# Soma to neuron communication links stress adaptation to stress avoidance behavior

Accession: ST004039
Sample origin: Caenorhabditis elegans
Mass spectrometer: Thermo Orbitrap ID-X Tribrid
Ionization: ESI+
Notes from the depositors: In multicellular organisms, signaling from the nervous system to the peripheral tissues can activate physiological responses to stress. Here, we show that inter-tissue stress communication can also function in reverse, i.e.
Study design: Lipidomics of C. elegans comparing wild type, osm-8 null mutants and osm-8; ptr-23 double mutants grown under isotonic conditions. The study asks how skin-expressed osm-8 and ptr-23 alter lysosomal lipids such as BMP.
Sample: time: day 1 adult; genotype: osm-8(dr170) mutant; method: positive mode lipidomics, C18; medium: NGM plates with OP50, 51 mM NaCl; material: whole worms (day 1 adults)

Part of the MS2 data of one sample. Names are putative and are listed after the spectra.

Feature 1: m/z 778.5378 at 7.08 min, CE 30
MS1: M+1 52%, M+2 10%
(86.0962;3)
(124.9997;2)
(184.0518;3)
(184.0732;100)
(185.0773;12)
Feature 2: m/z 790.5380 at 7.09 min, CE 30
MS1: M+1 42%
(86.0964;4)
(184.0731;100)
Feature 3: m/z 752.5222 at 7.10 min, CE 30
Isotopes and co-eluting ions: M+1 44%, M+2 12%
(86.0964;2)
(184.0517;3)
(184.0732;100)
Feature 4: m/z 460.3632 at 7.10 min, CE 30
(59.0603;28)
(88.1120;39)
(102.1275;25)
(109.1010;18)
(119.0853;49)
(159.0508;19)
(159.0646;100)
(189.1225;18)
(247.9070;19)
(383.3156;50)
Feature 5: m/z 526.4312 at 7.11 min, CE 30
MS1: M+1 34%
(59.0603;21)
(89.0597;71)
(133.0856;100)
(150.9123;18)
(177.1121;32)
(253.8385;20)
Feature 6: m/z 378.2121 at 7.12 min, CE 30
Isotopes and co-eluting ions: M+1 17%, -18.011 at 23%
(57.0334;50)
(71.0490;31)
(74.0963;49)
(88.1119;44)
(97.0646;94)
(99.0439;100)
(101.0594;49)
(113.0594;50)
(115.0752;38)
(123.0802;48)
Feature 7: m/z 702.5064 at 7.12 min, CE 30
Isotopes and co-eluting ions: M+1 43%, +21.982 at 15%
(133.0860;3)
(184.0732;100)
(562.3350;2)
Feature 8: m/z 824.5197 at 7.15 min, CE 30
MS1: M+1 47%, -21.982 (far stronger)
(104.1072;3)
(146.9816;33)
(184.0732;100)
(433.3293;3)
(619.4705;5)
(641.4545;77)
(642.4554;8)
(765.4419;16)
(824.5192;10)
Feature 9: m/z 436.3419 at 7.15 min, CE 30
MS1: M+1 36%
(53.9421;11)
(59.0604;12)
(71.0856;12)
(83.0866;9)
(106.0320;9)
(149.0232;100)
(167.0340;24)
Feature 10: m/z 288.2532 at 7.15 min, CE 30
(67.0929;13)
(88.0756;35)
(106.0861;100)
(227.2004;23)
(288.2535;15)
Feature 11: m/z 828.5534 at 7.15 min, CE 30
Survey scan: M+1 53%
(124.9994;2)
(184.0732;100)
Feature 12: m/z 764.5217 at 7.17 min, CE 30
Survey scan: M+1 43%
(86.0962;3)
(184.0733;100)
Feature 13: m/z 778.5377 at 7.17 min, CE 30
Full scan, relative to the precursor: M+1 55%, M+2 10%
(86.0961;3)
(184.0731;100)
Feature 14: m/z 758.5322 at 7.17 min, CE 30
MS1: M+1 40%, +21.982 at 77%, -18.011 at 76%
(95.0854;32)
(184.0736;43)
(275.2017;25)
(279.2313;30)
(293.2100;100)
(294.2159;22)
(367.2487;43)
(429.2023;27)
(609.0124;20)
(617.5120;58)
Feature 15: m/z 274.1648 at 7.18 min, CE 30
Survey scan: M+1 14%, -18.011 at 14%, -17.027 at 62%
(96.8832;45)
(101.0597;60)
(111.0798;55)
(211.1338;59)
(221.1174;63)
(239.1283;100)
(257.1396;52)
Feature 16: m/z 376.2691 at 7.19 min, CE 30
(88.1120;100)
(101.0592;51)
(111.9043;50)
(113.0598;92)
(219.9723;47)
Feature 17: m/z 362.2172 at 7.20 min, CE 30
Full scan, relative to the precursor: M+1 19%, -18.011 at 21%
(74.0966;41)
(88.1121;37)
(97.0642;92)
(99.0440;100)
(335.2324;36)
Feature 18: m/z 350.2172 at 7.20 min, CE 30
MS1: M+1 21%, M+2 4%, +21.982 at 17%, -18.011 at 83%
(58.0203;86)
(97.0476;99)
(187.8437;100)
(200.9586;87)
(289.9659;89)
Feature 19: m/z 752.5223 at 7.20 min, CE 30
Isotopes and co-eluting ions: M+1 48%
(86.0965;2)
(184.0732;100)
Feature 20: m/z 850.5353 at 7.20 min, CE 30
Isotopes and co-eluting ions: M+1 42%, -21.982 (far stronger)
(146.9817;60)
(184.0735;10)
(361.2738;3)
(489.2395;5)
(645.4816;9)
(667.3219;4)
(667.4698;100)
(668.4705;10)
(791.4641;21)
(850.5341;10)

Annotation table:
1 (778.5378): Fragments are those of a phosphatidylcholine. Mass fits PC 36:6, C44H76NO8P, as [M+H]+.
Assigned peaks: 184.0732 = C5H15NO4P+
2 (790.5380): Best ion formula, uncertain: C45H77NO8P+.
Assigned peaks: 184.0731 = C5H15NO4P+
3 (752.5222): PC 34:5, C42H74NO8P, [M+H]+; phosphatidylcholine by its class-specific fragments.
Assigned peaks: 184.0732 = C5H15NO4P+
4 (460.3632): Composition C25H50NO6+; not identified further.
Assigned peaks: 383.3156 = C23H43O4+ (C2H7NO2 lost); 159.0646 = C7H11O4+; 119.0853 = C9H11+; 109.1010 = C8H13+
5 (526.4312): Likely formula C27H56O8 ([M+NH4]+, ion C27H60NO8+). Likely class: Organooxygen compounds.
Chance of each structure for C27H56O8 [M+NH4]+: CCCCCCCCCCCCCOCCOCCOCCOCCOCCOCCOCCO (0.19); CCCCCCCCCCCC(C)OCCOCCOCCOCCOCCOCCOCCO (in silico) (0.10); not listed (0.71)
6 (378.2121): Composition C17H32NO8+; not identified further. Confidence 0.91.
Assigned peaks: 123.0802 = C8H11O+; 115.0752 = C6H11O2+; 113.0594 = C6H9O2+; 101.0594 = C5H9O2+; 99.0439 = C5H7O2+; 97.0646 = C6H9O+; 71.0490 = C4H7O+; 57.0334 = C3H5O+
7 (702.5064): [M+H]+ of PC 30:2, C38H72NO8P (rule-based lipid annotation).
Assigned peaks: 184.0732 = C5H15NO4P+
8 (824.5197): Composition C46H76NNaO8P+; not identified further. Likely class: Glycerophospholipids. Confidence 0.99.
Assigned peaks: 824.5192 = C46H76NNaO8P+ precursor; 619.4705 = C41H63O4+; 146.9816 = C2H5NaO4P+
9 (436.3419): Likely formula C26H42O4 ([M+NH4]+, ion C26H46NO4+). Likely class: Benzene and substituted derivatives.
Assigned peaks: 167.0340 = C8H7O4+; 149.0232 = C8H5O3+; 71.0856 = C5H11+
10 (288.2532): [M+H]+ of C16H33NO3: Lauryl diethanolamide, CCCCCCCCCCCC(=O)N(CCO)CCO, or an isomer much like it. Likely class: Fatty Acyls. Confidence 0.99.
Chance of each structure for C16H33NO3 [M+H]+: Lauryl diethanolamide, CCCCCCCCCCCC(=O)N(CCO)CCO (0.16); not listed (0.84)
Assigned peaks: 288.2535 = C16H34NO3+ precursor; 227.2004 = C14H27O2+ (C2H7NO lost); 106.0861 = C4H12NO2+; 88.0756 = C4H10NO+
11 (828.5534): Likely formula C48H78NO8P ([M+H]+, ion C48H79NO8P+). Likely class: Glycerophospholipids.
Assigned peaks: 184.0732 = C5H15NO4P+
12 (764.5217): Composition C43H75NO8P+; not identified further. Likely class: Glycerophospholipids. Confidence 0.99.
Assigned peaks: 184.0733 = C5H15NO4P+
13 (778.5377): PC 36:6, C44H76NO8P, [M+H]+; phosphatidylcholine by its class-specific fragments.
Assigned peaks: 184.0731 = C5H15NO4P+
14 (758.5322): Composition C41H77NO9P+; not identified further. Likely class: Glycerophospholipids.
Assigned peaks: 617.5120 = C39H69O5+; 429.2023 = C21H34O7P+; 293.2100 = C18H29O3+; 279.2313 = C18H31O2+; 184.0736 = C5H15NO4P+; 95.0854 = C7H11+
15 (274.1648): Likely formula C13H20O5 ([M+NH4]+, ion C13H24NO5+). Confidence 0.97.
Assigned peaks: 239.1283 = C13H19O4+ (H2O + NH3 lost); 221.1174 = C13H17O3+ (2 H2O + NH3 lost); 111.0798 = C7H11O+; 101.0597 = C5H9O2+
16 (376.2691): Composition C19H38NO6+; not identified further. Confidence 0.92.
Assigned peaks: 113.0598 = C6H9O2+; 101.0592 = C5H9O2+; 88.1120 = C5H14N+
17 (362.2172): Composition C17H32NO7+; not identified further.
Assigned peaks: 99.0440 = C5H7O2+; 97.0642 = C6H9O+
18 (350.2172): Unknown.
19 (752.5223): Likely formula C42H74NO8P ([M+H]+, ion C42H75NO8P+). Confidence 0.99.
Assigned peaks: 184.0732 = C5H15NO4P+
20 (850.5353): Likely formula C48H78NO8P ([M+Na]+, ion C48H78NNaO8P+). Likely class: Glycerophospholipids. Confidence 0.93.
Assigned peaks: 850.5341 = C48H78NNaO8P+ precursor; 645.4816 = C34H71NaO7P+; 489.2395 = C27H38O6P+; 146.9817 = C2H5NaO4P+
